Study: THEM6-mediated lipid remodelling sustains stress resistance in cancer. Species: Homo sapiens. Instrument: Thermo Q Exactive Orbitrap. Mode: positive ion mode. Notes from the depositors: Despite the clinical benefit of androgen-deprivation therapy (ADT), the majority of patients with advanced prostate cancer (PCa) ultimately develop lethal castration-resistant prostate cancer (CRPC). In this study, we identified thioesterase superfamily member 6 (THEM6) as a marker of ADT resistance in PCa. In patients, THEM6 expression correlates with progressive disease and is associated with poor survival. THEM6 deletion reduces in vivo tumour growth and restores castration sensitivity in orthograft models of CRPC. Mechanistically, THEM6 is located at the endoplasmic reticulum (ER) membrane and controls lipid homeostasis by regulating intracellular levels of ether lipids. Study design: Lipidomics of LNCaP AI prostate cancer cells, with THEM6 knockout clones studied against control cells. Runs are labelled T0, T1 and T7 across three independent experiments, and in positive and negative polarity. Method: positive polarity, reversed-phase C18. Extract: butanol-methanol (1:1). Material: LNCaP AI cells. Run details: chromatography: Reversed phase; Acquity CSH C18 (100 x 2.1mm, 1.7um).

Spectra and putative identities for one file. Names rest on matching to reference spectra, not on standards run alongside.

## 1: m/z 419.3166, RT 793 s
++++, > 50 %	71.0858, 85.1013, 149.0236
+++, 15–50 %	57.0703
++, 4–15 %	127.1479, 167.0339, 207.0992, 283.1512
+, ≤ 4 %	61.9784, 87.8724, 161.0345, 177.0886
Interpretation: Formula C26H42O4 ([M+H]+), rings plus double bonds: 6. No structure assigned.
Peak assignments: 57.0703 = C4H9+ | 71.0858 = C5H11+ | 85.1013 = C6H13+ | 127.1479 = C9H19+ | 149.0236 = C8H5O3+ | 167.0339 = C8H7O4+

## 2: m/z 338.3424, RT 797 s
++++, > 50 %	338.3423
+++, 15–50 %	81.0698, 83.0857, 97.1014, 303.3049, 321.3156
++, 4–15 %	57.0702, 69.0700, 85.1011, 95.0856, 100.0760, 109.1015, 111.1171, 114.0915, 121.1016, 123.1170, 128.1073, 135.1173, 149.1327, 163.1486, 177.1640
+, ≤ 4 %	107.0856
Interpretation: [M+H]+ of FA 22:1 amide, C22H43NO; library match, given at the level the spectrum supports. Class: fatty acid amide.
Peak assignments: 57.0702 = C4H9+ | 69.0700 = C5H9+ | 81.0698 = C6H9+ | 83.0857 = C6H11+ | 85.1011 = C6H13+ | 95.0856 = C7H11+ | 97.1014 = C7H13+ | 100.0760 = C5H10NO+ | 107.0856 = C8H11+ | 109.1015 = C8H13+ | 111.1171 = C8H15+ | 114.0915 = C6H12NO+ | 121.1016 = C9H13+ | 123.1170 = C9H15+ | 128.1073 = C7H14NO+ | 135.1173 = C10H15+ | 149.1327 = C11H17+ (loss of C11H27NO) | 163.1486 = C12H19+ (loss of C10H25NO) | 177.1640 = C13H21+ (loss of C9H23NO) | 303.3049 = C22H39+ (loss of H2O + NH3) | 321.3156 = C22H41O+ (loss of NH3) | 338.3423 = precursor

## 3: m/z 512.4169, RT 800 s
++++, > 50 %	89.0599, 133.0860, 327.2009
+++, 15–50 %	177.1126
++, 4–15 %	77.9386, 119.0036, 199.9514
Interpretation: Likely formula C26H54O8 ([M+NH4]+, ion C26H58NO8+). Class: Organooxygen compounds.
Peak assignments: 89.0599 = C4H9O2+ | 133.0860 = C6H13O3+ | 177.1126 = C8H17O4+ | 327.2009 = C14H31O8+ (loss of C12H27N)
Chance of each structure for C26H54O8 [M+NH4]+: 30% Dodecylheptaglycol, CCCCCCCCCCCCOCCOCCOCCOCCOCCOCCOCCO | 5% CCCCCCCCCCC(C)OCCOCCOCCOCCOCCOCCOCCO (in silico) | 65% something else

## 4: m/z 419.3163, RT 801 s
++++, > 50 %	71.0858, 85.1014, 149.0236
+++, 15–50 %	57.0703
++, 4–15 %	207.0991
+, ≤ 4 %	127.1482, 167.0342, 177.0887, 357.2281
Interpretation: Best formula C26H42O4 as [M+H]+; not identified further.
Peak assignments: 57.0703 = C4H9+ | 71.0858 = C5H11+ | 85.1014 = C6H13+ | 149.0236 = C8H5O3+

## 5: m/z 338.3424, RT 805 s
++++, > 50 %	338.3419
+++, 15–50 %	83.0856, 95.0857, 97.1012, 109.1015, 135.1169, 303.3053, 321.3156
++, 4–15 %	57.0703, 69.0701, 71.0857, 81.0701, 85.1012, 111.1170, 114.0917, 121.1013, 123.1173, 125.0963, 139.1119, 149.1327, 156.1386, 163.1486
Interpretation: C22H43NO, seen as [M+H]+: FA 22:1 amide. Double-bond position and branching are not determined. Compound class: fatty acid amide.
Peak assignments: 57.0703 = C4H9+ | 69.0701 = C5H9+ | 71.0857 = C5H11+ | 81.0701 = C6H9+ | 83.0856 = C6H11+ | 85.1012 = C6H13+ | 95.0857 = C7H11+ | 97.1012 = C7H13+ | 109.1015 = C8H13+ | 111.1170 = C8H15+ | 114.0917 = C6H12NO+ | 121.1013 = C9H13+ | 123.1173 = C9H15+ | 125.0963 = C8H13O+ | 135.1169 = C10H15+ | 139.1119 = C9H15O+ (loss of C13H29N) | 149.1327 = C11H17+ (loss of C11H27NO) | 156.1386 = C9H18NO+ (loss of C13H26) | 163.1486 = C12H19+ (loss of C10H25NO) | 303.3053 = C22H39+ (loss of H2O + NH3) | 321.3156 = C22H41O+ (loss of NH3) | 338.3419 = precursor

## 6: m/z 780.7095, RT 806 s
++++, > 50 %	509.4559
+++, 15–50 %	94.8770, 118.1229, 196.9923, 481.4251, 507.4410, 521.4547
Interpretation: Likely formula C48H90O6 ([M+NH4]+, ion C48H94NO6+). Class: Glycerolipids.
Peak assignments: 481.4251 = C30H57O4+ | 507.4410 = C32H59O4+ | 509.4559 = C32H61O4+

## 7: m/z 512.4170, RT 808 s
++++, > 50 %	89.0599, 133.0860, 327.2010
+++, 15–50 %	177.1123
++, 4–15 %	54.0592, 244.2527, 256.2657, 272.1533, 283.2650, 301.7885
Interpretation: Likely formula C26H54O8 ([M+NH4]+, ion C26H58NO8+). Class: Organooxygen compounds.
Peak assignments: 89.0599 = C4H9O2+ | 133.0860 = C6H13O3+ | 177.1123 = C8H17O4+ | 327.2010 = C14H31O8+ (loss of C12H27N)
Chance of each structure for C26H54O8 [M+NH4]+: 30% Dodecylheptaglycol, CCCCCCCCCCCCOCCOCCOCCOCCOCCOCCOCCO | 5% CCCCCCCCCCC(C)OCCOCCOCCOCCOCCOCCOCCO (in silico) | 65% something else

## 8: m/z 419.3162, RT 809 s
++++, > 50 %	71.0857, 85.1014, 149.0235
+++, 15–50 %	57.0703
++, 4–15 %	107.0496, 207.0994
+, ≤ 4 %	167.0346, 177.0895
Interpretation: Level 4: C26H42O4 | [M+H]+.
Peak assignments: 57.0703 = C4H9+ | 71.0857 = C5H11+ | 85.1014 = C6H13+ | 107.0496 = C7H7O+ | 149.0235 = C8H5O3+

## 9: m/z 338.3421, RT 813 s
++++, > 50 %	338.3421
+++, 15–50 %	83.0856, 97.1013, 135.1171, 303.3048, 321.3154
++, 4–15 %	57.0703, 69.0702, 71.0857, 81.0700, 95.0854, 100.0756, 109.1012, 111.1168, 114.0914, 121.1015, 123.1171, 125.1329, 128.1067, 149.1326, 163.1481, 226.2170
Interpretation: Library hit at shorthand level: FA 22:1 amide | C22H43NO | [M+H]+. Double-bond position and branching are not determined. Class: fatty acid amide.
Peak assignments: 57.0703 = C4H9+ | 69.0702 = C5H9+ | 71.0857 = C5H11+ | 81.0700 = C6H9+ | 83.0856 = C6H11+ | 95.0854 = C7H11+ | 97.1013 = C7H13+ | 100.0756 = C5H10NO+ | 109.1012 = C8H13+ | 111.1168 = C8H15+ | 114.0914 = C6H12NO+ | 121.1015 = C9H13+ | 123.1171 = C9H15+ | 125.1329 = C9H17+ | 128.1067 = C7H14NO+ | 135.1171 = C10H15+ | 149.1326 = C11H17+ (loss of C11H27NO) | 163.1481 = C12H19+ (loss of C10H25NO) | 226.2170 = C14H28NO+ (loss of C8H16) | 303.3048 = C22H39+ (loss of H2O + NH3) | 321.3154 = C22H41O+ (loss of NH3) | 338.3421 = precursor

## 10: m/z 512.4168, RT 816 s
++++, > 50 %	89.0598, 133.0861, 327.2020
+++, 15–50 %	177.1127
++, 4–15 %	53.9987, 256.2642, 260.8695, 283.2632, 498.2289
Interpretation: Likely formula C26H54O8 ([M+NH4]+, ion C26H58NO8+). Class: Organooxygen compounds.
Peak assignments: 89.0598 = C4H9O2+ | 133.0861 = C6H13O3+ | 177.1127 = C8H17O4+ | 256.2642 = C16H34NO+ | 327.2020 = C14H31O8+ (loss of C12H27N)
Chance of each structure for C26H54O8 [M+NH4]+: 30% Dodecylheptaglycol, CCCCCCCCCCCCOCCOCCOCCOCCOCCOCCOCCO | 5% CCCCCCCCCCC(C)OCCOCCOCCOCCOCCOCCOCCO (in silico) | 65% something else

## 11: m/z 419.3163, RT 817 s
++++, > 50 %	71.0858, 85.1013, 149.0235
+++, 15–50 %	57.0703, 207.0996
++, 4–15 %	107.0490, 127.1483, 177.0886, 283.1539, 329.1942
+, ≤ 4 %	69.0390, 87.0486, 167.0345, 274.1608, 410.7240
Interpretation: C26H43O4+ fits the precursor and fragments; [M+H]+ of C26H42O4. Structure not assigned.
Peak assignments: 57.0703 = C4H9+ | 71.0858 = C5H11+ | 85.1013 = C6H13+ | 107.0490 = C7H7O+ | 127.1483 = C9H19+ | 149.0235 = C8H5O3+

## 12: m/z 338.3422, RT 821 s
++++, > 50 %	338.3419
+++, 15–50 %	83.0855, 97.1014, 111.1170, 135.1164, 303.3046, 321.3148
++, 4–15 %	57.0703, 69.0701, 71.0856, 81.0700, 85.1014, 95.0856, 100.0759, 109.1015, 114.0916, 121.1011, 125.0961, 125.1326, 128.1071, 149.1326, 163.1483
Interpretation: Lipid FA 22:1 amide (C22H43NO, [M+H]+), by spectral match. The chain is known only by its carbons and double bonds. Compound class: fatty acid amide.
Peak assignments: 57.0703 = C4H9+ | 69.0701 = C5H9+ | 71.0856 = C5H11+ | 81.0700 = C6H9+ | 83.0855 = C6H11+ | 85.1014 = C6H13+ | 95.0856 = C7H11+ | 97.1014 = C7H13+ | 100.0759 = C5H10NO+ | 109.1015 = C8H13+ | 111.1170 = C8H15+ | 114.0916 = C6H12NO+ | 121.1011 = C9H13+ | 125.0961 = C8H13O+ | 125.1326 = C9H17+ | 128.1071 = C7H14NO+ | 135.1164 = C10H15+ | 149.1326 = C11H17+ (loss of C11H27NO) | 163.1483 = C12H19+ (loss of C10H25NO) | 303.3046 = C22H39+ (loss of H2O + NH3) | 321.3148 = C22H41O+ (loss of NH3) | 338.3419 = precursor

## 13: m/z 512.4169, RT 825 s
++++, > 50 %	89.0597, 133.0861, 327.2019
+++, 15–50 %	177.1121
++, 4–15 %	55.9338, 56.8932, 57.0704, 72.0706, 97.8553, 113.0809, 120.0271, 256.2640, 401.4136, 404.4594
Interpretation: Likely formula C26H54O8 ([M+NH4]+, ion C26H58NO8+). Class: Organooxygen compounds.
Peak assignments: 57.0704 = C4H9+ | 89.0597 = C4H9O2+ | 133.0861 = C6H13O3+ | 177.1121 = C8H17O4+ | 256.2640 = C16H34NO+ | 327.2019 = C14H31O8+ (loss of C12H27N)
Chance of each structure for C26H54O8 [M+NH4]+: 30% Dodecylheptaglycol, CCCCCCCCCCCCOCCOCCOCCOCCOCCOCCOCCO | 5% CCCCCCCCCCC(C)OCCOCCOCCOCCOCCOCCOCCO (in silico) | 65% something else

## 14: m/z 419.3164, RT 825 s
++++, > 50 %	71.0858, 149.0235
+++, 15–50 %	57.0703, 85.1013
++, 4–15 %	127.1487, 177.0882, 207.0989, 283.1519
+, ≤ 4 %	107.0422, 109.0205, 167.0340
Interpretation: Level 4: C26H42O4 | [M+H]+.
Peak assignments: 57.0703 = C4H9+ | 71.0858 = C5H11+ | 85.1013 = C6H13+ | 127.1487 = C9H19+ | 149.0235 = C8H5O3+

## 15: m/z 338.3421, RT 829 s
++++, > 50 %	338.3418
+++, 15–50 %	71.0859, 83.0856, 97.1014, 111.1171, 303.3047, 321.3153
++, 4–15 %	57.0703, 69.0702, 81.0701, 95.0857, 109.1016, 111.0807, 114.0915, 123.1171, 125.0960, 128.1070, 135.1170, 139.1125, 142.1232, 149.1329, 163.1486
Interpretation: FA 22:1 amide, C22H43NO, [M+H]+ (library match). Compound class: fatty acid amide.
Peak assignments: 57.0703 = C4H9+ | 69.0702 = C5H9+ | 71.0859 = C5H11+ | 81.0701 = C6H9+ | 83.0856 = C6H11+ | 95.0857 = C7H11+ | 97.1014 = C7H13+ | 109.1016 = C8H13+ | 111.0807 = C7H11O+ | 111.1171 = C8H15+ | 114.0915 = C6H12NO+ | 123.1171 = C9H15+ | 125.0960 = C8H13O+ | 128.1070 = C7H14NO+ | 135.1170 = C10H15+ | 139.1125 = C9H15O+ (loss of C13H29N) | 142.1232 = C8H16NO+ (loss of C14H28) | 149.1329 = C11H17+ (loss of C11H27NO) | 163.1486 = C12H19+ (loss of C10H25NO) | 303.3047 = C22H39+ (loss of H2O + NH3) | 321.3153 = C22H41O+ (loss of NH3) | 338.3418 = precursor

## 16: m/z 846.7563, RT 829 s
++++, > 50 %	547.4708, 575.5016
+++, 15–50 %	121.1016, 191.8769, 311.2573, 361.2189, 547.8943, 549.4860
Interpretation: triacylglycerol; TG 50:3; C53H96O6; [M+NH4]+. Sum composition; the individual chains are not resolved.
Peak assignments: 121.1016 = C9H13+

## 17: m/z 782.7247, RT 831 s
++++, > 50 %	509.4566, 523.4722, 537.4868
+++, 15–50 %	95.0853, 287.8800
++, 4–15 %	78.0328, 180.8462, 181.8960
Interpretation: triacylglycerol; TG 45:0; C48H92O6; [M+NH4]+.
Peak assignments: 95.0853 = C7H11+ | 509.4566 = C32H61O4+ | 523.4722 = C33H63O4+

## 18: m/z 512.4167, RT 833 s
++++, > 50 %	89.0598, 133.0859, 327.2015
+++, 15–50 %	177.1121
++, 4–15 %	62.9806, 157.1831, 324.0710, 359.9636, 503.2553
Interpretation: Likely formula C26H54O8 ([M+NH4]+, ion C26H58NO8+). Class: Organooxygen compounds.
Peak assignments: 89.0598 = C4H9O2+ | 133.0859 = C6H13O3+ | 177.1121 = C8H17O4+ | 327.2015 = C14H31O8+ (loss of C12H27N)
Chance of each structure for C26H54O8 [M+NH4]+: 30% Dodecylheptaglycol, CCCCCCCCCCCCOCCOCCOCCOCCOCCOCCOCCO | 5% CCCCCCCCCCC(C)OCCOCCOCCOCCOCCOCCOCCO (in silico) | 65% something else

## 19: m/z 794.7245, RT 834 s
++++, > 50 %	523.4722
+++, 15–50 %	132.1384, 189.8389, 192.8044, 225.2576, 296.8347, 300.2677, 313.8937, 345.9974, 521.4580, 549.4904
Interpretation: Ion formula C49H96NO6+; adduct and structure open. Class: Glycerolipids.
Peak assignments: 225.2576 = C16H33+ | 521.4580 = C33H61O4+ | 523.4722 = C33H63O4+

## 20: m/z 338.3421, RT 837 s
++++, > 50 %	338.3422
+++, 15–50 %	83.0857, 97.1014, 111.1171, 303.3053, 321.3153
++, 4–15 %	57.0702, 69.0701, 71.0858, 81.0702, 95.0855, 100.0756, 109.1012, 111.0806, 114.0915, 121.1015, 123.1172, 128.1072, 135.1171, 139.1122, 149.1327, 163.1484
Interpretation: FA 22:1 amide, C22H43NO, [M+H]+ (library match). Belongs to fatty acid amide.
Peak assignments: 57.0702 = C4H9+ | 69.0701 = C5H9+ | 71.0858 = C5H11+ | 81.0702 = C6H9+ | 83.0857 = C6H11+ | 95.0855 = C7H11+ | 97.1014 = C7H13+ | 100.0756 = C5H10NO+ | 109.1012 = C8H13+ | 111.0806 = C7H11O+ | 111.1171 = C8H15+ | 114.0915 = C6H12NO+ | 121.1015 = C9H13+ | 123.1172 = C9H15+ | 128.1072 = C7H14NO+ | 135.1171 = C10H15+ | 139.1122 = C9H15O+ (loss of C13H29N) | 149.1327 = C11H17+ (loss of C11H27NO) | 163.1484 = C12H19+ (loss of C10H25NO) | 303.3053 = C22H39+ (loss of H2O + NH3) | 321.3153 = C22H41O+ (loss of NH3) | 338.3422 = precursor

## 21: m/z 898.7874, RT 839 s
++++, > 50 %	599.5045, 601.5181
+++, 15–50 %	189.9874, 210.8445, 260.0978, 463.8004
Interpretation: triacylglycerol; TG 54:5; C57H100O6; [M+NH4]+.
Peak assignments: 599.5045 = C39H67O4+

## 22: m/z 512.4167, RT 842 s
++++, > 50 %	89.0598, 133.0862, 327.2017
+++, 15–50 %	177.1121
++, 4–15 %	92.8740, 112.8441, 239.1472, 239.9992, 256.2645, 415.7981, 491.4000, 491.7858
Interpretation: Likely formula C26H54O8 ([M+NH4]+, ion C26H58NO8+). Class: Organooxygen compounds.
Peak assignments: 89.0598 = C4H9O2+ | 133.0862 = C6H13O3+ | 177.1121 = C8H17O4+ | 256.2645 = C16H34NO+ | 327.2017 = C14H31O8+ (loss of C12H27N)
Chance of each structure for C26H54O8 [M+NH4]+: 30% Dodecylheptaglycol, CCCCCCCCCCCCOCCOCCOCCOCCOCCOCCOCCO | 5% CCCCCCCCCCC(C)OCCOCCOCCOCCOCCOCCOCCO (in silico) | 65% something else

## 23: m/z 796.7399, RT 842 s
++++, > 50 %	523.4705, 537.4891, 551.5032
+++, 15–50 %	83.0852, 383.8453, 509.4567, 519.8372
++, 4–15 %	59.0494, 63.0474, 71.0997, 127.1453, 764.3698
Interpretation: [M+NH4]+ of TG 46:0, C49H94O6 (rule-based lipid annotation).
Peak assignments: 59.0494 = C3H7O+ | 83.0852 = C6H11+ | 509.4567 = C32H61O4+ | 537.4891 = C34H65O4+ | 551.5032 = C35H67O4+

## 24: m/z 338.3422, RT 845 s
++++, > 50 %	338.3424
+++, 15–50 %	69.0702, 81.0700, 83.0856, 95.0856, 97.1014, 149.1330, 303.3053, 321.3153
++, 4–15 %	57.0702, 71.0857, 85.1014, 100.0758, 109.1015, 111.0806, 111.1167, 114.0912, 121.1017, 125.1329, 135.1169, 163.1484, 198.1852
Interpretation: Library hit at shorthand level: FA 22:1 amide | C22H43NO | [M+H]+. (fatty acid amide).
Peak assignments: 57.0702 = C4H9+ | 69.0702 = C5H9+ | 71.0857 = C5H11+ | 81.0700 = C6H9+ | 83.0856 = C6H11+ | 85.1014 = C6H13+ | 95.0856 = C7H11+ | 97.1014 = C7H13+ | 100.0758 = C5H10NO+ | 109.1015 = C8H13+ | 111.0806 = C7H11O+ | 111.1167 = C8H15+ | 114.0912 = C6H12NO+ | 121.1017 = C9H13+ | 125.1329 = C9H17+ | 135.1169 = C10H15+ | 149.1330 = C11H17+ (loss of C11H27NO) | 163.1484 = C12H19+ (loss of C10H25NO) | 198.1852 = C12H24NO+ (loss of C10H20) | 303.3053 = C22H39+ (loss of H2O + NH3) | 321.3153 = C22H41O+ (loss of NH3) | 338.3424 = precursor

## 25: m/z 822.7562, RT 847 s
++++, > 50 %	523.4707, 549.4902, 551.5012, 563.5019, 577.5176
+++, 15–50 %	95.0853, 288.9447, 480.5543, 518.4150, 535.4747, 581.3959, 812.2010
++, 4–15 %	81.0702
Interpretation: triacylglycerol; TG 48:1; C51H96O6; [M+NH4]+. Only the total of carbons and double bonds is known.
Peak assignments: 81.0702 = C6H9+ | 95.0853 = C7H11+ | 549.4902 = C35H65O4+
